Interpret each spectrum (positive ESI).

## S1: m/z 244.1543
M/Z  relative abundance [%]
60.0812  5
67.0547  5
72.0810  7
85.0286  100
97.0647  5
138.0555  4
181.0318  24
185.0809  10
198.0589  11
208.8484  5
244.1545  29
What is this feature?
Level 3: CAR 5:1 | C12H21NO4 | [M+H]+. RT 64 s.
Peaks: m/z 244.1545 C12H22NO4+ precursor; m/z 185.0809 C9H13O4+ (loss of C3H9N); m/z 97.0647 C6H9O+ (loss of C6H13NO3); m/z 85.0286 C4H5O2+ (loss of C8H17NO2); m/z 72.0810 C4H10N+ (loss of C8H12O4); m/z 67.0547 C5H7+ (loss of C7H15NO4); m/z 60.0812 C3H10N+ (loss of C9H12O4)

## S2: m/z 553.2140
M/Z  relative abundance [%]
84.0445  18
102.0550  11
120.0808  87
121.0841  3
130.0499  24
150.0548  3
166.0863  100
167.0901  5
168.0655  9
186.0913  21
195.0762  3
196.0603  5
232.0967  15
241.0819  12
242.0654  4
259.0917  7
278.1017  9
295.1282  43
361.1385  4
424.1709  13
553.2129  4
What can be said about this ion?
Ion C24H33N4O11+, likely [M+H]+ of C24H32N4O11; structure open. Likely class: Carboxylic acids and derivatives. RT 99 s.
Peaks: m/z 553.2129 C24H33N4O11+ precursor; m/z 424.1709 C19H26N3O8+ (loss of C5H7NO3); m/z 361.1385 C18H21N2O6+ (loss of C6H12N2O5); m/z 295.1282 C14H19N2O5+; m/z 278.1017 C14H16NO5+; m/z 259.0917 C10H15N2O6+; m/z 241.0819 C10H13N2O5+; m/z 232.0967 C13H14NO3+; m/z 196.0603 C9H10NO4+; m/z 186.0913 C12H12NO+; m/z 168.0655 C8H10NO3+; m/z 166.0863 C9H12NO2+; m/z 130.0499 C5H8NO3+; m/z 120.0808 C8H10N+; m/z 102.0550 C4H8NO2+; m/z 84.0445 C4H6NO+
Possible structures for C24H32N4O11 [M+H]+ (probability): NC(CCC(=O)NC(CCC(=O)NC(CCC(=O)NC(Cc1ccccc1)C(=O)O)C(=O)O)C(=O)O)C(=O)O (in silico), p=16%; something else, p=84%

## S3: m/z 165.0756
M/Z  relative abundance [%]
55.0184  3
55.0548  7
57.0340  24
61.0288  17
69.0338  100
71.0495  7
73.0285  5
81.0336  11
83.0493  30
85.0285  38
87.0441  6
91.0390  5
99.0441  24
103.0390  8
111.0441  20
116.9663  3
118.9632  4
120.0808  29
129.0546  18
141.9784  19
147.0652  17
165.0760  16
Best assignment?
Tentative: Mannitol (C6H14O6, [M+H-H2O]+), OCC(O)C(O)C(O)C(O)CO, or a close isomer. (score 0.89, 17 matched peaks). RT 86 s.
Peaks: m/z 165.0760 C6H13O5+ precursor; m/z 147.0652 C6H11O4+ (loss of H2O); m/z 129.0546 C6H9O3+ (loss of 2 H2O); m/z 111.0441 C6H7O2+ (loss of 3 H2O); m/z 103.0390 C4H7O3+ (loss of C2H6O2); m/z 99.0441 C5H7O2+ (loss of CH6O3); m/z 91.0390 C3H7O3+ (loss of C3H6O2); m/z 87.0441 C4H7O2+ (loss of C2H6O3); m/z 85.0285 C4H5O2+ (loss of C2H8O3); m/z 83.0493 C5H7O+ (loss of CH6O4); m/z 81.0336 C5H5O+ (loss of CH8O4); m/z 73.0285 C3H5O2+ (loss of C3H8O3); m/z 71.0495 C4H7O+ (loss of C2H6O4); m/z 69.0338 C4H5O+ (loss of C2H8O4); m/z 61.0288 C2H5O2+ (loss of C4H8O3); m/z 57.0340 C3H5O+ (loss of C3H8O4); m/z 55.0548 C4H7+ (loss of C2H6O5); m/z 55.0184 C3H3O+ (loss of C3H10O4)

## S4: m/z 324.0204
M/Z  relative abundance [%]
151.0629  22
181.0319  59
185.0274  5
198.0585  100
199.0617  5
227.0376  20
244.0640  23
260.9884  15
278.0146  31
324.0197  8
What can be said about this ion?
Ion C10H14NO7S2+, likely [M+H]+ of C10H13NO7S2; structure open. RT 53 s.
Peaks: m/z 324.0197 C10H14NO7S2+ precursor; m/z 278.0146 C9H12NO5S2+ (loss of CH2O2); m/z 260.9884 C9H9O5S2+ (loss of CH5NO2); m/z 244.0640 C10H14NO4S+ (loss of SO3); m/z 227.0376 C10H11O4S+ (loss of H3NO3S); m/z 198.0585 C9H12NO2S+ (loss of CH2O5S); m/z 185.0274 C8H9O3S+ (loss of C2H5NO4S); m/z 181.0319 C9H9O2S+ (loss of CH5NO5S); m/z 151.0629 C8H9NO2+•

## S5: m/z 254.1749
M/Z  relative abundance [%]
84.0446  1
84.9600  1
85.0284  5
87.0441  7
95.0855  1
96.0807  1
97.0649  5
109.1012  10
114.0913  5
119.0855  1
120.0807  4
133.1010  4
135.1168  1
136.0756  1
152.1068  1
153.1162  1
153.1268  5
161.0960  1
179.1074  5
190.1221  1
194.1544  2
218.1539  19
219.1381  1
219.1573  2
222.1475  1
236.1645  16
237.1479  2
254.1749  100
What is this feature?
Ion C14H24NO3+, likely [M+H]+ of C14H23NO3; structure open. RT 102 s.
Peaks: m/z 254.1749 C14H24NO3+ precursor; m/z 237.1479 C14H21O3+ (loss of NH3); m/z 236.1645 C14H22NO2+ (loss of H2O); m/z 219.1381 C14H19O2+ (loss of H2O + NH3); m/z 218.1539 C14H20NO+ (loss of 2 H2O); m/z 194.1544 C12H20NO+ (loss of C2H4O2); m/z 190.1221 C12H16NO+ (loss of C2H8O2); m/z 179.1074 C11H15O2+ (loss of C3H9NO); m/z 161.0960 C11H13O+ (loss of C3H11NO2); m/z 153.1268 C10H17O+ (loss of C4H7NO2); m/z 152.1068 C9H14NO+ (loss of C5H10O2); m/z 136.0756 C8H10NO+ (loss of C6H14O2); m/z 135.1168 C10H15+ (loss of C4H9NO3); m/z 133.1010 C10H13+ (loss of C4H11NO3); m/z 120.0807 C8H10N+ (loss of C6H14O3); m/z 119.0855 C9H11+ (loss of C5H13NO3); m/z 114.0913 C6H12NO+ (loss of C8H12O2); m/z 109.1012 C8H13+ (loss of C6H11NO3); m/z 97.0649 C6H9O+ (loss of C8H15NO2); m/z 96.0807 C6H10N+ (loss of C8H14O3); m/z 95.0855 C7H11+ (loss of C7H13NO3); m/z 87.0441 C4H7O2+ (loss of C10H17NO); m/z 85.0284 C4H5O2+ (loss of C10H19NO); m/z 84.0446 C4H6NO+ (loss of C10H18O2)

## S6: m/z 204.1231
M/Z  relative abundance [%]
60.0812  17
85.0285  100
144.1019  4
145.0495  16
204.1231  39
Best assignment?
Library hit: Acetylcarnitine; C9H18NO4; [M]+; CC(=O)OC(CC(=O)O)C[N+](C)(C)C. Shorthand CAR 2:0. Isomers are not excluded. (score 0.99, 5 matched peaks). RT 21 s.
Peaks: m/z 204.1231 C9H18NO4+ precursor; m/z 145.0495 C6H9O4+ from *CC(CC(=O)O)OC(C)=O; m/z 144.1019 C7H14NO2+ (loss of C2H4O2); m/z 85.0285 C4H5O2+ acylcarnitine marker; m/z 60.0812 C3H10N+ protonated trimethylamine

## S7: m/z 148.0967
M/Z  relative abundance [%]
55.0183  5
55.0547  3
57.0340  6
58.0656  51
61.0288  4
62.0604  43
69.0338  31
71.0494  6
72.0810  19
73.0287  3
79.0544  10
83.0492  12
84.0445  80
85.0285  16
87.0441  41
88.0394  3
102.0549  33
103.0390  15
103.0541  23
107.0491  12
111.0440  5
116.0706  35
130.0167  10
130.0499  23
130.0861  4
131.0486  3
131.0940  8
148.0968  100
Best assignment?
Composition C6H14NO3+; not identified further. RT 27 s.
Peaks: m/z 148.0968 C6H14NO3+ precursor; m/z 130.0861 C6H12NO2+ (loss of H2O); m/z 116.0706 C5H10NO2+ (loss of CH4O); m/z 103.0390 C4H7O3+ (loss of C2H7N); m/z 102.0549 C4H8NO2+ (loss of C2H6O); m/z 88.0394 C3H6NO2+ (loss of C3H8O); m/z 87.0441 C4H7O2+ (loss of C2H7NO); m/z 85.0285 C4H5O2+ (loss of C2H9NO); m/z 84.0445 C4H6NO+ (loss of C2H8O2); m/z 83.0492 C5H7O+ (loss of CH7NO2); m/z 72.0810 C4H10N+ (loss of C2H4O3); m/z 71.0494 C4H7O+ (loss of C2H7NO2); m/z 69.0338 C4H5O+ (loss of C2H9NO2); m/z 62.0604 C2H8NO+ (loss of C4H6O2); m/z 61.0288 C2H5O2+ (loss of C4H9NO); m/z 58.0656 C3H8N+ (loss of C3H6O3); m/z 57.0340 C3H5O+ (loss of C3H9NO2); m/z 55.0547 C4H7+ (loss of C2H7NO3); m/z 55.0183 C3H3O+ (loss of C3H11NO2)

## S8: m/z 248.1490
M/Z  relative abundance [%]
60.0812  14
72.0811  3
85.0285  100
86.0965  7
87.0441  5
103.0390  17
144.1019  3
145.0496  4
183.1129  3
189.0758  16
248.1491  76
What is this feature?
Lipid CAR 4:0;O (C11H21NO5, [M+H]+), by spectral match. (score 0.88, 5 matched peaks). RT 22 s.
Peaks: m/z 248.1491 C11H22NO5+ precursor; m/z 189.0758 C8H13O5+ (loss of C3H9N); m/z 144.1019 C7H14NO2+ (loss of C4H8O3); m/z 103.0390 C4H7O3+ (loss of C7H15NO2); m/z 85.0285 C4H5O2+ (loss of C7H17NO3); m/z 60.0812 C3H10N+ (loss of C8H12O5)

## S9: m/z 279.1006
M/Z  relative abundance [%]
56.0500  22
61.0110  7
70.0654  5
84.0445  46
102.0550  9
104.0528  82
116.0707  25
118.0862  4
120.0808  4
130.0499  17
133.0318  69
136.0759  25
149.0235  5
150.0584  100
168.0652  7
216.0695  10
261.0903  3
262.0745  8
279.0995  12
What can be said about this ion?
C10H18N2O5S, seen as [M+H]+. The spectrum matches gamma-Glutamylmethionine, CSCCC(NC(=O)CCC(N)C(=O)O)C(=O)O (MSI level 2). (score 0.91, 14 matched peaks). RT 28 s.
Peaks: m/z 279.0995 C10H19N2O5S+ precursor; m/z 262.0745 C10H16NO5S+ (loss of NH3); m/z 261.0903 C10H17N2O4S+ (loss of H2O); m/z 216.0695 C9H14NO3S+ (loss of CH5NO2); m/z 168.0652 C8H10NO3+ (loss of C2H9NO2S); m/z 150.0584 C5H12NO2S+ from *NC(CCSC)C(=O)O; m/z 133.0318 C5H9O2S+ from *C(CCSC)C(=O)O; m/z 130.0499 C5H8NO3+ from *C(=O)CCC(N)C(=O)O; m/z 104.0528 C4H10NS+ (loss of C6H9NO5); m/z 102.0550 C4H8NO2+ from *CCC(N)C(=O)O; m/z 84.0445 C4H6NO+ (loss of C6H13NO4S); m/z 61.0110 C2H5S+; m/z 56.0500 C3H6N+

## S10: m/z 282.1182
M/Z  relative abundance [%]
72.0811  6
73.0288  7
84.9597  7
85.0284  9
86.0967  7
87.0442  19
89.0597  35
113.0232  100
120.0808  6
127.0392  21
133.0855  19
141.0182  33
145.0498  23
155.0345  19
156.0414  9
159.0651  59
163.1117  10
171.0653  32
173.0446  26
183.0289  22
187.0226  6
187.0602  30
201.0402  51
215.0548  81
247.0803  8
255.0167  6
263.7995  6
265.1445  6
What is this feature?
Ion C10H20NO8+, likely [M+NH4]+ of C10H16O8; structure open. RT 107 s.
Peaks: m/z 247.0803 C10H15O7+ (loss of H2O + NH3); m/z 215.0548 C9H11O6+ (loss of CH9NO2); m/z 201.0402 C8H9O6+ (loss of C2H11NO2); m/z 187.0602 C8H11O5+ (loss of C2H9NO3); m/z 183.0289 C8H7O5+ (loss of C2H13NO3); m/z 173.0446 C7H9O5+ (loss of C3H11NO3); m/z 171.0653 C8H11O4+ (loss of C2H9NO4); m/z 159.0651 C7H11O4+ (loss of C3H9NO4); m/z 155.0345 C7H7O4+ (loss of C3H13NO4); m/z 145.0498 C6H9O4+ (loss of C4H11NO4); m/z 141.0182 C6H5O4+ (loss of C4H15NO4); m/z 133.0855 C6H13O3+ (loss of C4H7NO5); m/z 127.0392 C6H7O3+ (loss of C4H13NO5); m/z 113.0232 C5H5O3+ (loss of C5H15NO5); m/z 89.0597 C4H9O2+ (loss of C6H11NO6); m/z 87.0442 C4H7O2+ (loss of C6H13NO6); m/z 85.0284 C4H5O2+ (loss of C6H15NO6); m/z 73.0288 C3H5O2+

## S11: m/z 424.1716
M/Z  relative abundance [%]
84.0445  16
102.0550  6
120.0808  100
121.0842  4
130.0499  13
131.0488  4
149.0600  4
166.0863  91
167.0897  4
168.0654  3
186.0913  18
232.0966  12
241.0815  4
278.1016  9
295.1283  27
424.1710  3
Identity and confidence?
Ion C19H26N3O8+, likely [M+H]+ of C19H25N3O8; structure open. RT 96 s.
Peaks: m/z 424.1710 C19H26N3O8+ precursor; m/z 295.1283 C14H19N2O5+ (loss of C5H7NO3); m/z 278.1016 C14H16NO5+ (loss of C5H10N2O3); m/z 241.0815 C10H13N2O5+ (loss of C9H13NO3); m/z 232.0966 C13H14NO3+ (loss of C6H12N2O5); m/z 186.0913 C12H12NO+; m/z 166.0863 C9H12NO2+; m/z 130.0499 C5H8NO3+; m/z 120.0808 C8H10N+; m/z 102.0550 C4H8NO2+; m/z 84.0445 C4H6NO+
Possible structures for C19H25N3O8 [M+H]+ (probability): NC(CCC(=O)NC(CCC(=O)NC(Cc1ccccc1)C(=O)O)C(=O)O)C(=O)O (in silico), p=17%; NC(CCC(=O)NC(CCC(=O)O)C(=O)NC(Cc1ccccc1)C(=O)O)C(=O)O (in silico), p=3%; something else, p=80%

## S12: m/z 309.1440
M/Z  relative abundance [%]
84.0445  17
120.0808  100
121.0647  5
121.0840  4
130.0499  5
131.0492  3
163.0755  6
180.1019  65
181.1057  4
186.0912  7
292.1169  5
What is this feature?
Ion C15H21N2O5+, likely [M+H]+ of C15H20N2O5; structure open. RT 116 s.
Peaks: m/z 292.1169 C15H18NO5+ (loss of NH3); m/z 186.0912 C12H12NO+ (loss of C3H9NO4); m/z 180.1019 C10H14NO2+ (loss of C5H7NO3); m/z 163.0755 C10H11O2+ (loss of C5H10N2O3); m/z 130.0499 C5H8NO3+ (loss of C10H13NO2); m/z 121.0647 C8H9O+ (loss of C7H12N2O4); m/z 120.0808 C8H10N+ (loss of C7H11NO5); m/z 84.0445 C4H6NO+
Possible structures for C15H20N2O5 [M+H]+ (probability): COC(=O)C(Cc1ccccc1)NC(=O)CCC(N)C(=O)O (in silico), p=23%; something else, p=77%

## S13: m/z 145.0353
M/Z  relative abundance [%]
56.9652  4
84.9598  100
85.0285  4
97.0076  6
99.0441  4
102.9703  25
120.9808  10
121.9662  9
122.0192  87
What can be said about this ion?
Unassigned. RT 93 s.

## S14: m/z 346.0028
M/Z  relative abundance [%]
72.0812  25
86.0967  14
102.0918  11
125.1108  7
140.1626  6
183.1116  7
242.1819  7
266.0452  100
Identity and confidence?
Ion C10H13NNaO7S2+, likely [M+Na]+ of C10H13NO7S2; structure open. Another ion of the same compound would help confirm this. RT 53 s.
Peaks: m/z 266.0452 C10H13NNaO4S+ (loss of SO3); m/z 72.0812 C4H10N+

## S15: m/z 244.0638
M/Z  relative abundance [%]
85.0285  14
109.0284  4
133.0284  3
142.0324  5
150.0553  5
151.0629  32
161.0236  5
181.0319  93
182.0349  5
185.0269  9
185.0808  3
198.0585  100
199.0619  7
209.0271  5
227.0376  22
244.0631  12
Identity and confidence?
Composition C10H14NO4S+; not identified further. RT 57 s.
Peaks: m/z 244.0631 C10H14NO4S+ precursor; m/z 227.0376 C10H11O4S+ (loss of NH3); m/z 209.0271 C10H9O3S+ (loss of H2O + NH3); m/z 198.0585 C9H12NO2S+ (loss of CH2O2); m/z 185.0269 C8H9O3S+ (loss of C2H5NO); m/z 181.0319 C9H9O2S+ (loss of CH5NO2); m/z 161.0236 C9H5O3+ (loss of CH9NOS); m/z 151.0629 C8H9NO2+•; m/z 150.0553 C8H8NO2+ (loss of C2H6O2S); m/z 142.0324 C6H8NOS+ (loss of C4H6O3); m/z 85.0285 C4H5O2+ (loss of C6H9NO2S)

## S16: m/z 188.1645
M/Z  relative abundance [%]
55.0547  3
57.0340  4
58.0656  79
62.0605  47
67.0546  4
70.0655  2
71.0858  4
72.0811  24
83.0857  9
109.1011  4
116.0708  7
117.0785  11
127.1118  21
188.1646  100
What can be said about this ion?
Composition C10H22NO2+; not identified further. RT 112 s.
Peaks: m/z 188.1646 C10H22NO2+ precursor; m/z 127.1118 C8H15O+ (loss of C2H7NO); m/z 116.0708 C5H10NO2+ (loss of C5H12); m/z 109.1011 C8H13+ (loss of C2H9NO2); m/z 83.0857 C6H11+ (loss of C4H11NO2); m/z 72.0811 C4H10N+ (loss of C6H12O2); m/z 71.0858 C5H11+ (loss of C5H11NO2); m/z 67.0546 C5H7+ (loss of C5H15NO2); m/z 62.0605 C2H8NO+ (loss of C8H14O); m/z 58.0656 C3H8N+ (loss of C7H14O2); m/z 57.0340 C3H5O+ (loss of C7H17NO)

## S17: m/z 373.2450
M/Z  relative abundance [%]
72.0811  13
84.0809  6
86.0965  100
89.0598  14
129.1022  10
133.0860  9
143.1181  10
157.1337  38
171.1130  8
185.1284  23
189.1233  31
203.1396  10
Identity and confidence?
Ion C17H33N4O5+, likely [M+H]+ of C17H32N4O5; structure open. RT 107 s.
Peaks: m/z 203.1396 C9H19N2O3+ (loss of C8H14N2O2); m/z 189.1233 C8H17N2O3+ (loss of C9H16N2O2); m/z 185.1284 C9H17N2O2+ (loss of C8H16N2O3); m/z 171.1130 C8H15N2O2+; m/z 157.1337 C8H17N2O+; m/z 143.1181 C7H15N2O+; m/z 129.1022 C6H13N2O+; m/z 86.0965 C5H12N+; m/z 84.0809 C5H10N+; m/z 72.0811 C4H10N+

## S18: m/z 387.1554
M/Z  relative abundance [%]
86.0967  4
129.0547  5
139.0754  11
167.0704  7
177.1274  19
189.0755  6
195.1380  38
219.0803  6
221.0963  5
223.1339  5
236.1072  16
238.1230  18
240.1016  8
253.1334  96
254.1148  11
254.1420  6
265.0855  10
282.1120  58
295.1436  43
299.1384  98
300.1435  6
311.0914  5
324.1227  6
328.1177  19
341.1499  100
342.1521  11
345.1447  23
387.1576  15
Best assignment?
Ion C20H23N2O6+, likely [M+H]+ of C20H22N2O6; structure open. Likely class: Carboxylic acids and derivatives. RT 96 s.
Peaks: m/z 387.1576 C20H23N2O6+ precursor; m/z 345.1447 C18H21N2O5+ (loss of C2H2O); m/z 341.1499 C19H21N2O4+ (loss of CH2O2); m/z 328.1177 C18H18NO5+ (loss of C2H5NO); m/z 324.1227 C19H18NO4+ (loss of CH5NO2); m/z 311.0914 C18H15O5+ (loss of C2H8N2O); m/z 299.1384 C17H19N2O3+ (loss of C3H4O3); m/z 295.1436 C18H19N2O2+ (loss of C2H4O4); m/z 282.1120 C17H16NO3+ (loss of C3H7NO3); m/z 265.0855 C17H13O3+ (loss of C3H10N2O3); m/z 254.1148 C13H18O5+•; m/z 253.1334 C16H17N2O+ (loss of C4H6O5); m/z 240.1016 C15H14NO2+ (loss of C5H9NO4); m/z 238.1230 C16H16NO+ (loss of C4H7NO5); m/z 236.1072 C16H14NO+ (loss of C4H9NO5); m/z 223.1339 C13H19O3+ (loss of C7H4N2O3); m/z 221.0963 C16H13O+ (loss of C4H10N2O5); m/z 219.0803 C16H11O+ (loss of C4H12N2O5); m/z 195.1380 C12H19O2+ (loss of C8H4N2O4); m/z 189.0755 C8H13O5+ (loss of C12H10N2O); m/z 177.1274 C12H17O+; m/z 167.0704 C9H11O3+; m/z 139.0754 C8H11O2+; m/z 129.0547 C6H9O3+

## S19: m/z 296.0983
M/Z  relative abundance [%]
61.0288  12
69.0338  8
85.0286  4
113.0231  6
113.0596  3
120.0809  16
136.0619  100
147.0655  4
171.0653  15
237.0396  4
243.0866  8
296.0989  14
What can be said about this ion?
Ion C11H14N5O5+, likely [M+H]+ of C11H13N5O5; structure open. RT 33 s.
Peaks: m/z 296.0989 C11H14N5O5+ precursor; m/z 171.0653 C8H11O4+ (loss of C3H3N5O); m/z 136.0619 C5H6N5+ (loss of C6H8O5); m/z 120.0809 C8H10N+ (loss of C3H4N4O5); m/z 113.0231 C5H5O3+ (loss of C6H9N5O2); m/z 69.0338 C4H5O+; m/z 61.0288 C2H5O2+

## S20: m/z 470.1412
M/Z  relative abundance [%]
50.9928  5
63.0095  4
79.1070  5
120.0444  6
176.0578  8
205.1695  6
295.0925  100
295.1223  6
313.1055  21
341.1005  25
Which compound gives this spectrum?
Ion C20H20N7O7+, likely [M+H]+ of C20H19N7O7; structure open. RT 90 s.
Peaks: m/z 341.1005 C15H13N6O4+ (loss of C5H7NO3); m/z 313.1055 C14H13N6O3+ (loss of C6H7NO4); m/z 120.0444 C7H6NO+
Possible structures for C20H19N7O7 [M+H]+ (probability): N=c1nc(O)c2nc(CN(C=O)c3ccc(C(=O)NC(CCC(=O)O)C(=O)O)cc3)cnc2[nH]1, p=45%; something else, p=55%

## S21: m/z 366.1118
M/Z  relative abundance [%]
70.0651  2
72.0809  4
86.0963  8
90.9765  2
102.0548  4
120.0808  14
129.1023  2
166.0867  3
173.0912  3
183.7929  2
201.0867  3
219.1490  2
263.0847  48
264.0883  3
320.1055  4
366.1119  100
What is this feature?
Ion C16H20N3O5S+, likely [M+H]+ of C16H19N3O5S; structure open. Likely class: Carboxylic acids and derivatives. RT 92 s.
Peaks: m/z 366.1119 C16H20N3O5S+ precursor; m/z 320.1055 C15H18N3O3S+ (loss of CH2O2); m/z 263.0847 C13H15N2O2S+ (loss of C3H5NO3); m/z 219.1490 C13H19N2O+ (loss of C3HNO4S); m/z 201.0867 C8H13N2O4+ (loss of C8H7NOS); m/z 173.0912 C7H13N2O3+ (loss of C9H7NO2S); m/z 166.0867 C9H12NO2+; m/z 120.0808 C8H10N+; m/z 102.0548 C4H8NO2+; m/z 86.0963 C5H12N+; m/z 72.0809 C4H10N+; m/z 70.0651 C4H8N+

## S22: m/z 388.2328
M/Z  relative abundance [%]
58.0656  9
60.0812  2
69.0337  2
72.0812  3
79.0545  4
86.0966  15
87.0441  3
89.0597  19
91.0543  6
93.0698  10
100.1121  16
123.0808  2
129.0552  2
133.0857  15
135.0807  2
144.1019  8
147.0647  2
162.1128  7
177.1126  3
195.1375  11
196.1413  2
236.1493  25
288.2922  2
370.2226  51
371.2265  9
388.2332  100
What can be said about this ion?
Composition C19H34NO7+; not identified further. RT 111 s.
Peaks: m/z 388.2332 C19H34NO7+ precursor; m/z 370.2226 C19H32NO6+ (loss of H2O); m/z 236.1493 C10H22NO5+ (loss of C9H12O2); m/z 195.1375 C12H19O2+ (loss of C7H15NO5); m/z 177.1126 C8H17O4+; m/z 162.1128 C7H16NO3+; m/z 147.0647 C6H11O4+; m/z 144.1019 C7H14NO2+; m/z 135.0807 C9H11O+; m/z 133.0857 C6H13O3+; m/z 129.0552 C6H9O3+; m/z 100.1121 C6H14N+; m/z 93.0698 C7H9+; m/z 91.0543 C7H7+; m/z 89.0597 C4H9O2+; m/z 87.0441 C4H7O2+; m/z 86.0966 C5H12N+; m/z 79.0545 C6H7+; m/z 72.0812 C4H10N+; m/z 58.0656 C3H8N+

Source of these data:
Source given for the study: environmental samples
MS platform: Q Exactive
Preparation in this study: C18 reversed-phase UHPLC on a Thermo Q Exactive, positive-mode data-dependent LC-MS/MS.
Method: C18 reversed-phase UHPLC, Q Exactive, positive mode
Data set: EMP 500 Metabolomics
Keywords: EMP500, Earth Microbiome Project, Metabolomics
